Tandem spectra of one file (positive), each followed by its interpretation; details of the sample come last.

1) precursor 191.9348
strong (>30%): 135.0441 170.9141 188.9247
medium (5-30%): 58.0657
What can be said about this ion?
Unassigned. Elutes at 33 s.

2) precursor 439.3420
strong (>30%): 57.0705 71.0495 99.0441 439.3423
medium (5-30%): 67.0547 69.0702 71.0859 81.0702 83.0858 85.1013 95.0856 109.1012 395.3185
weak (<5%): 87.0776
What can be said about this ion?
Composition C26H47O5+; not identified further. Elutes at 449 s.
Assigned peaks: m/z 439.3423 precursor; m/z 109.1012 C8H13+; m/z 99.0441 C5H7O2+; m/z 95.0856 C7H11+; m/z 85.1013 C6H13+; m/z 83.0858 C6H11+; m/z 81.0702 C6H9+; m/z 71.0859 C5H11+; m/z 71.0495 C4H7O+; m/z 69.0702 C5H9+; m/z 67.0547 C5H7+; m/z 57.0705 C4H9+

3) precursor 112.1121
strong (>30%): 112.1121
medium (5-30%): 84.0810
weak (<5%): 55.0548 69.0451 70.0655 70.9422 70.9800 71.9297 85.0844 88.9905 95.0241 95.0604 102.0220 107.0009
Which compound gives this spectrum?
Composition C7H14N+; not identified further. Possibly formed in the source. Elutes at 15 s.
Assigned peaks: m/z 112.1121 precursor; m/z 84.0810 C5H10N+ (C2H4 lost); m/z 70.0655 C4H8N+ (C3H6 lost); m/z 55.0548 C4H7+ (C3H7N lost)

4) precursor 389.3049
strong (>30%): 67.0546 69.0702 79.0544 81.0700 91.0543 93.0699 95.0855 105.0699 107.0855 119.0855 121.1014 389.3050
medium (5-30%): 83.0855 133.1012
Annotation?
Composition C25H41O3+; not identified further. Possibly formed in the source. Elutes at 382 s.
Assigned peaks: m/z 389.3050 precursor; m/z 133.1012 C10H13+; m/z 121.1014 C9H13+; m/z 119.0855 C9H11+; m/z 107.0855 C8H11+; m/z 105.0699 C8H9+; m/z 95.0855 C7H11+; m/z 93.0699 C7H9+; m/z 91.0543 C7H7+; m/z 83.0855 C6H11+; m/z 81.0700 C6H9+; m/z 79.0544 C6H7+; m/z 69.0702 C5H9+; m/z 67.0546 C5H7+

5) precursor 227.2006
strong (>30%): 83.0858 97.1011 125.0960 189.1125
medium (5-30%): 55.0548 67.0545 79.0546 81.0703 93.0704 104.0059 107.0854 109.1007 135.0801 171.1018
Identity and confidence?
Composition C14H27O2+; not identified further. Elutes at 505 s.
Assigned peaks: m/z 125.0960 C8H13O+; m/z 109.1007 C8H13+; m/z 107.0854 C8H11+; m/z 97.1011 C7H13+; m/z 93.0704 C7H9+; m/z 83.0858 C6H11+; m/z 81.0703 C6H9+; m/z 79.0546 C6H7+; m/z 67.0545 C5H7+; m/z 55.0548 C4H7+

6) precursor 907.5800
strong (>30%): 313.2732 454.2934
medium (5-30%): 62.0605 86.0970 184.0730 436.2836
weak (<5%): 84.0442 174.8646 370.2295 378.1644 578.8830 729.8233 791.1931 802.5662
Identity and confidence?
Composition C42H89N2O14P2+; not identified further. Elutes at 372 s.
Assigned peaks: m/z 313.2732 C19H37O3+; m/z 184.0730 C5H15NO4P+; m/z 86.0970 C5H12N+; m/z 62.0605 C2H8NO+

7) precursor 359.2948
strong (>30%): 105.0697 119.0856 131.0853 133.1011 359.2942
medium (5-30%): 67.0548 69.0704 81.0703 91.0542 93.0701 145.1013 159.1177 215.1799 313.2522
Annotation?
Composition C24H39O2+; not identified further. Elutes at 492 s.
Chance of each structure for C24H40O3 [M+H-H2O]+: 0.08 6-[2-(5-hydroxytrideca-1,3-dienyl)cyclohexyl]oxan-2-one, CCCCCCCCC(O)C=CC=CC1CCCCC1C1CCCC(=O)O1; 0.92 something else
Assigned peaks: m/z 359.2942 precursor; m/z 313.2522 C22H33O+ (C2H6O lost); m/z 215.1799 C16H23+; m/z 159.1177 C12H15+; m/z 145.1013 C11H13+; m/z 133.1011 C10H13+; m/z 131.0853 C10H11+; m/z 119.0856 C9H11+; m/z 105.0697 C8H9+; m/z 93.0701 C7H9+; m/z 91.0542 C7H7+; m/z 81.0703 C6H9+; m/z 69.0704 C5H9+; m/z 67.0548 C5H7+

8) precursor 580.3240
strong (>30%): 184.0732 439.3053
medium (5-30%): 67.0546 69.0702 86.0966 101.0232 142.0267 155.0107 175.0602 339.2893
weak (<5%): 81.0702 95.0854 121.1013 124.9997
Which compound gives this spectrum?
Composition C27H51NO10P+; not identified further. Class: Glycerophospholipids. Elutes at 391 s.
Assigned peaks: m/z 439.3053 C25H43O6+; m/z 339.2893 C21H39O3+; m/z 184.0732 C5H15NO4P+; m/z 175.0602 C7H11O5+; m/z 155.0107 C3H8O5P+; m/z 142.0267 C2H9NO4P+; m/z 121.1013 C9H13+; m/z 101.0232 C4H5O3+; m/z 86.0966 C5H12N+; m/z 81.0702 C6H9+; m/z 69.0702 C5H9+; m/z 67.0546 C5H7+

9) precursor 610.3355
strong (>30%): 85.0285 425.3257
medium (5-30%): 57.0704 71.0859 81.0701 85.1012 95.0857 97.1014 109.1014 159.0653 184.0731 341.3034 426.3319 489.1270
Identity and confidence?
Composition C28H53NO11P+; not identified further. Elutes at 435 s.
Assigned peaks: m/z 425.3257 C25H45O5+; m/z 184.0731 C5H15NO4P+; m/z 159.0653 C7H11O4+; m/z 109.1014 C8H13+; m/z 97.1014 C7H13+; m/z 95.0857 C7H11+; m/z 85.1012 C6H13+; m/z 85.0285 C4H5O2+; m/z 81.0701 C6H9+; m/z 71.0859 C5H11+; m/z 57.0704 C4H9+

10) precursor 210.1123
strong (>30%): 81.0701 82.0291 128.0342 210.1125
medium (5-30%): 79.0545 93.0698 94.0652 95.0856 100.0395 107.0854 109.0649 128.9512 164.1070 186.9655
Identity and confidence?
Composition C11H16NO3+; not identified further. Elutes at 226 s.
Assigned peaks: m/z 210.1125 precursor; m/z 164.1070 C10H14NO+ (CH2O2 lost); m/z 128.0342 C5H6NO3+ (C6H10 lost); m/z 109.0649 C7H9O+; m/z 107.0854 C8H11+; m/z 100.0395 C4H6NO2+; m/z 95.0856 C7H11+; m/z 94.0652 C6H8N+; m/z 93.0698 C7H9+; m/z 82.0291 C4H4NO+; m/z 81.0701 C6H9+; m/z 79.0545 C6H7+

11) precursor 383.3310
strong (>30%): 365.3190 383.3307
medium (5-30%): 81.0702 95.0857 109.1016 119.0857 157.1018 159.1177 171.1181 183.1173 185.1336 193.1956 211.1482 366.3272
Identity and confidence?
Composition C27H43O+; not identified further. Class: Steroids and steroid derivatives. Elutes at 519 s.
Chance of each structure for C27H42O [M+H]+: 0.47 CC(C)CCCC(C)C1CCC2C3=CC=C4CC(O)CCC4(C)C3=CCC21C; 0.04 CC1=C(C#CC2=CCCC3(C)C2CCC3C(C)CCCC(C)C)CC(O)CC1; 0.49 something else
Assigned peaks: m/z 383.3307 precursor; m/z 366.3272 C27H42+•; m/z 365.3190 C27H41+ (H2O lost); m/z 211.1482 C16H19+; m/z 193.1956 C14H25+; m/z 183.1173 C14H15+; m/z 159.1177 C12H15+; m/z 157.1018 C12H13+; m/z 119.0857 C9H11+; m/z 109.1016 C8H13+; m/z 95.0857 C7H11+; m/z 81.0702 C6H9+

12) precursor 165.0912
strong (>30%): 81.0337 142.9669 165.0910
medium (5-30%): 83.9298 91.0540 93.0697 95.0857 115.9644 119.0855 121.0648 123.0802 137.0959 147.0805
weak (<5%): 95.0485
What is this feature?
Composition C10H13O2+; not identified further. Elutes at 210 s.
Chance of each structure for C10H14O3 [M+H-H2O]+: 0.24 5-(furan-2-yl)-3-methylpentanoic acid, CC(CCc1ccco1)CC(=O)O; 0.04 6-(furan-2-yl)hexanoic acid, O=C(O)CCCCCc1ccco1; 0.72 something else
Assigned peaks: m/z 165.0910 precursor; m/z 147.0805 C10H11O+ (H2O lost); m/z 137.0959 C9H13O+ (CO lost); m/z 123.0802 C8H11O+ (C2H2O lost); m/z 121.0648 C8H9O+ (C2H4O lost); m/z 119.0855 C9H11+ (CH2O2 lost); m/z 95.0857 C7H11+ (C3H2O2 lost); m/z 95.0485 C6H7O+ (C4H6O lost); m/z 93.0697 C7H9+ (C3H4O2 lost); m/z 91.0540 C7H7+ (C3H6O2 lost); m/z 81.0337 C5H5O+ (C5H8O lost)

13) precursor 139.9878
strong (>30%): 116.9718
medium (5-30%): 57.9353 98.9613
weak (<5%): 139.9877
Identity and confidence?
Unknown. Elutes at 500 s.

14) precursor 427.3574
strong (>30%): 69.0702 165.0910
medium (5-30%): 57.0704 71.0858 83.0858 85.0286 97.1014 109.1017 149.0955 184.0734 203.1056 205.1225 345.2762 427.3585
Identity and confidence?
Composition C29H47O2+; not identified further. Elutes at 487 s.
Assigned peaks: m/z 427.3585 precursor; m/z 205.1225 C13H17O2+; m/z 165.0910 C10H13O2+; m/z 149.0955 C10H13O+; m/z 109.1017 C8H13+; m/z 97.1014 C7H13+; m/z 85.0286 C4H5O2+; m/z 83.0858 C6H11+; m/z 71.0858 C5H11+; m/z 69.0702 C5H9+; m/z 57.0704 C4H9+

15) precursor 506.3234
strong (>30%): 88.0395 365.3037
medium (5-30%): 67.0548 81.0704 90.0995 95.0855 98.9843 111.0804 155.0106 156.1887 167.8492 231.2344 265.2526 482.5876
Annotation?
[M+H]+ of LPE 20:2, C25H48NO7P (rule-based lipid annotation). Elutes at 387 s.
Assigned peaks: m/z 365.3037 C23H41O3+; m/z 265.2526 C18H33O+; m/z 155.0106 C3H8O5P+; m/z 111.0804 C7H11O+; m/z 98.9843 H4O4P+; m/z 95.0855 C7H11+; m/z 88.0395 C3H6NO2+; m/z 81.0704 C6H9+; m/z 67.0548 C5H7+

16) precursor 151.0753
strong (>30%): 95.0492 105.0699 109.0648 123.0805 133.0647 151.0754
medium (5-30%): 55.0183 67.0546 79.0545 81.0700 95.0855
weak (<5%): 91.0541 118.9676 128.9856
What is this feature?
Composition C9H11O2+; not identified further. Elutes at 220 s.
Assigned peaks: m/z 151.0754 precursor; m/z 133.0647 C9H9O+ (H2O lost); m/z 123.0805 C8H11O+ (CO lost); m/z 109.0648 C7H9O+ (C2H2O lost); m/z 105.0699 C8H9+ (CH2O2 lost); m/z 95.0855 C7H11+ (C2O2 lost); m/z 95.0492 C6H7O+ (C3H4O lost); m/z 91.0541 C7H7+ (C2H4O2 lost); m/z 81.0700 C6H9+ (C3H2O2 lost); m/z 79.0545 C6H7+ (C3H4O2 lost); m/z 67.0546 C5H7+ (C4H4O2 lost); m/z 55.0183 C3H3O+ (C6H8O lost)

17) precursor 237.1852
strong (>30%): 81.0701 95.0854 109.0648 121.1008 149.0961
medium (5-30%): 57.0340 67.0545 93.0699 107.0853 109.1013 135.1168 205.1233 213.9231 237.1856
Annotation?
C15H25O2+; most likely C15H24O2 as [M+H]+. No structure assigned. Elutes at 397 s.
Assigned peaks: m/z 237.1856 precursor; m/z 149.0961 C10H13O+ (C5H12O lost); m/z 135.1168 C10H15+; m/z 121.1008 C9H13+; m/z 109.1013 C8H13+; m/z 109.0648 C7H9O+; m/z 107.0853 C8H11+; m/z 95.0854 C7H11+; m/z 93.0699 C7H9+; m/z 81.0701 C6H9+; m/z 67.0545 C5H7+; m/z 57.0340 C3H5O+

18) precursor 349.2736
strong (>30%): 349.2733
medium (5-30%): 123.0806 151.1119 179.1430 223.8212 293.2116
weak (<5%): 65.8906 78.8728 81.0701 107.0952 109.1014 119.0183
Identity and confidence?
Composition C22H37O3+; not identified further. Elutes at 479 s.
Assigned peaks: m/z 349.2733 precursor; m/z 293.2116 C18H29O3+ (C4H8 lost); m/z 179.1430 C12H19O+; m/z 151.1119 C10H15O+; m/z 123.0806 C8H11O+; m/z 109.1014 C8H13+; m/z 81.0701 C6H9+

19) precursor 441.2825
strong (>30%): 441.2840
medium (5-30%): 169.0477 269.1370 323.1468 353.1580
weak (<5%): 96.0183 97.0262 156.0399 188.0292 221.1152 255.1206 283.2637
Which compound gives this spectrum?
Unknown. Elutes at 276 s.

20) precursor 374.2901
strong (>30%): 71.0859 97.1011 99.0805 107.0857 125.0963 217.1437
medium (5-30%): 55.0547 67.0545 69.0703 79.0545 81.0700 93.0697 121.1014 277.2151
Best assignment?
Composition C20H40NO5+; not identified further. Elutes at 424 s.
Assigned peaks: m/z 277.2151 C18H29O2+ (C2H11NO3 lost); m/z 217.1437 C11H21O4+; m/z 125.0963 C8H13O+; m/z 121.1014 C9H13+; m/z 107.0857 C8H11+; m/z 99.0805 C6H11O+; m/z 97.1011 C7H13+; m/z 93.0697 C7H9+; m/z 81.0700 C6H9+; m/z 79.0545 C6H7+; m/z 71.0859 C5H11+; m/z 69.0703 C5H9+; m/z 67.0545 C5H7+; m/z 55.0547 C4H7+

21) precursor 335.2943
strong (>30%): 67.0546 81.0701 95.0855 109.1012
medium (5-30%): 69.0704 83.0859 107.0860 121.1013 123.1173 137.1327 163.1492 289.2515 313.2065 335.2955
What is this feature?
Composition C22H39O2+; not identified further. Class: Fatty Acyls. Elutes at 493 s.
Assigned peaks: m/z 335.2955 precursor; m/z 289.2515 C20H33O+ (C2H6O lost); m/z 137.1327 C10H17+; m/z 123.1173 C9H15+; m/z 121.1013 C9H13+; m/z 109.1012 C8H13+; m/z 107.0860 C8H11+; m/z 95.0855 C7H11+; m/z 83.0859 C6H11+; m/z 81.0701 C6H9+; m/z 69.0704 C5H9+; m/z 67.0546 C5H7+

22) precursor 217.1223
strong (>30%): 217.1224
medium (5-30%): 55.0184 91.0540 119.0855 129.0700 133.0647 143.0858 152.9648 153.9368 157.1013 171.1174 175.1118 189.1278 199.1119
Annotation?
Composition C14H17O2+; not identified further. Elutes at 323 s.
Assigned peaks: m/z 217.1224 precursor; m/z 199.1119 C14H15O+ (H2O lost); m/z 189.1278 C13H17O+ (CO lost); m/z 175.1118 C12H15O+ (C2H2O lost); m/z 171.1174 C13H15+ (CH2O2 lost); m/z 157.1013 C12H13+ (C2H4O2 lost); m/z 143.0858 C11H11+ (C3H6O2 lost); m/z 133.0647 C9H9O+ (C5H8O lost); m/z 129.0700 C10H9+ (C4H8O2 lost); m/z 119.0855 C9H11+ (C5H6O2 lost); m/z 91.0540 C7H7+; m/z 55.0184 C3H3O+

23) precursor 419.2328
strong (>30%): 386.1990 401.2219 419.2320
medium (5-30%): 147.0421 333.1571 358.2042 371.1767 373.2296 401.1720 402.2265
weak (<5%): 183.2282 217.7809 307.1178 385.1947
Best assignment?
Composition C26H31N2O3+; not identified further. Elutes at 377 s.
Assigned peaks: m/z 419.2320 precursor; m/z 401.2219 C26H29N2O2+ (H2O lost); m/z 386.1990 C25H26N2O2+•; m/z 371.1767 C24H23N2O2+ (C2H8O lost)

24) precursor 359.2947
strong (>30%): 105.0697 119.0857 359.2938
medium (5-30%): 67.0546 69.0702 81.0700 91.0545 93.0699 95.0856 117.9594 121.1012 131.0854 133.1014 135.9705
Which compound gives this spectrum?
Composition C24H39O2+; not identified further. Elutes at 455 s.
Chance of each structure for C24H40O3 [M+H-H2O]+: 0.08 6-[2-(5-hydroxytrideca-1,3-dienyl)cyclohexyl]oxan-2-one, CCCCCCCCC(O)C=CC=CC1CCCCC1C1CCCC(=O)O1; 0.92 something else
Assigned peaks: m/z 359.2938 precursor; m/z 133.1014 C10H13+; m/z 131.0854 C10H11+; m/z 121.1012 C9H13+; m/z 119.0857 C9H11+; m/z 105.0697 C8H9+; m/z 95.0856 C7H11+; m/z 93.0699 C7H9+; m/z 91.0545 C7H7+; m/z 81.0700 C6H9+; m/z 69.0702 C5H9+; m/z 67.0546 C5H7+

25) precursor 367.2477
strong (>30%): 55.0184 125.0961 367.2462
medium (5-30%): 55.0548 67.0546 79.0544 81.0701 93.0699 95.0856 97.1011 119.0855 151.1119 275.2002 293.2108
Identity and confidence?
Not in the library, but it fragments like Sterebin A (CC(=O)C=CC1C(C)(O)C(O)C(O)C2C(C)(C)CCCC21C) offset by +56.0262 = +C3H4O. That gives C21H34O5 ([M+H]+). The formula is firmer than the structure. Elutes at 344 s.
Assigned peaks: m/z 367.2462 precursor; m/z 151.1119 C10H15O+; m/z 125.0961 C8H13O+; m/z 119.0855 C9H11+; m/z 97.1011 C7H13+; m/z 95.0856 C7H11+; m/z 93.0699 C7H9+; m/z 81.0701 C6H9+; m/z 79.0544 C6H7+; m/z 67.0546 C5H7+; m/z 55.0548 C4H7+; m/z 55.0184 C3H3O+

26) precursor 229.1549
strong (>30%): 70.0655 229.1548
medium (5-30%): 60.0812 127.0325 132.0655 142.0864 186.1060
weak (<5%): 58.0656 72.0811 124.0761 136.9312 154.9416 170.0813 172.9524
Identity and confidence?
Composition C11H21N2O3+; not identified further. Class: Carboxylic acids and derivatives. Elutes at 21 s.
Chance of each structure for C11H20N2O3 [M]+: 0.30 Tmap, CC(C(=O)N1CCCC1C(=O)[O-])[N+](C)(C)C; 0.70 something else
Assigned peaks: m/z 229.1548 precursor; m/z 170.0813 C8H12NO3+ (C3H9N lost); m/z 142.0864 C7H12NO2+ (C4H9NO lost); m/z 132.0655 C5H10NO3+ (C6H11N lost); m/z 124.0761 C7H10NO+; m/z 72.0811 C4H10N+; m/z 70.0655 C4H8N+; m/z 60.0812 C3H10N+; m/z 58.0656 C3H8N+

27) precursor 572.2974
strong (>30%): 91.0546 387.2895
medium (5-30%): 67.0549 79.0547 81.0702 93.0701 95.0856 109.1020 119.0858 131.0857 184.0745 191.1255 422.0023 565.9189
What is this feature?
Composition C28H47NO9P+; not identified further. Elutes at 368 s.
Assigned peaks: m/z 387.2895 C25H39O3+; m/z 131.0857 C10H11+; m/z 119.0858 C9H11+; m/z 109.1020 C8H13+; m/z 95.0856 C7H11+; m/z 93.0701 C7H9+; m/z 91.0546 C7H7+; m/z 81.0702 C6H9+; m/z 79.0547 C6H7+; m/z 67.0549 C5H7+

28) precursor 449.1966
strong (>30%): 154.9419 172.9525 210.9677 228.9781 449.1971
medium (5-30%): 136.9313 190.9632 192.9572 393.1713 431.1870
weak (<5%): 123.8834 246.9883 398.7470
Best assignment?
No annotation. Elutes at 371 s.

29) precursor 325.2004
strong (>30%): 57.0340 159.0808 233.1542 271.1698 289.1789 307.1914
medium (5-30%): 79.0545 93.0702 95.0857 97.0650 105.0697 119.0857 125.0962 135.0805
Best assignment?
Composition C18H29O5+; not identified further. This ion alone may not settle the call. Elutes at 295 s.
Assigned peaks: m/z 307.1914 C18H27O4+ (H2O lost); m/z 289.1789 C18H25O3+ (2 H2O lost); m/z 271.1698 C18H23O2+ (3 H2O lost); m/z 233.1542 C15H21O2+ (C3H8O3 lost); m/z 159.0808 C11H11O+; m/z 135.0805 C9H11O+; m/z 125.0962 C8H13O+; m/z 119.0857 C9H11+; m/z 105.0697 C8H9+; m/z 97.0650 C6H9O+; m/z 95.0857 C7H11+; m/z 93.0702 C7H9+; m/z 79.0545 C6H7+; m/z 57.0340 C3H5O+

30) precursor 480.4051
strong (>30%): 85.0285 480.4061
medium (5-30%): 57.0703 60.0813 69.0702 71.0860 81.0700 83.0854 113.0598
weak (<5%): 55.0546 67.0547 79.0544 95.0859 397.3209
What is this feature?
Composition C29H54NO4+; not identified further. Elutes at 463 s.
Assigned peaks: m/z 480.4061 precursor; m/z 113.0598 C6H9O2+; m/z 85.0285 C4H5O2+; m/z 83.0854 C6H11+; m/z 81.0700 C6H9+; m/z 71.0860 C5H11+; m/z 69.0702 C5H9+; m/z 67.0547 C5H7+; m/z 60.0813 C3H10N+; m/z 57.0703 C4H9+

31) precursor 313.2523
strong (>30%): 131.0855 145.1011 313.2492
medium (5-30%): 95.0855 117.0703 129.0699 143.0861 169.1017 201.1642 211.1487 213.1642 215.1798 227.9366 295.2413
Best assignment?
Composition C22H33O+; not identified further. Elutes at 424 s.
Assigned peaks: m/z 313.2492 precursor; m/z 295.2413 C22H31+ (H2O lost); m/z 215.1798 C16H23+ (C6H10O lost); m/z 213.1642 C16H21+; m/z 211.1487 C16H19+; m/z 201.1642 C15H21+; m/z 169.1017 C13H13+; m/z 145.1011 C11H13+; m/z 143.0861 C11H11+; m/z 131.0855 C10H11+; m/z 129.0699 C10H9+; m/z 117.0703 C9H9+; m/z 95.0855 C7H11+

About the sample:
Species: Mus musculus
Instrument: Q Exactive
Material: uterus
Sex: female
Extract: methanol-water (1:1)
Method: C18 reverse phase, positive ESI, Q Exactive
Title: ABX 3D Mouse Plates 17-21
Keywords: Antibiotics, mouse models
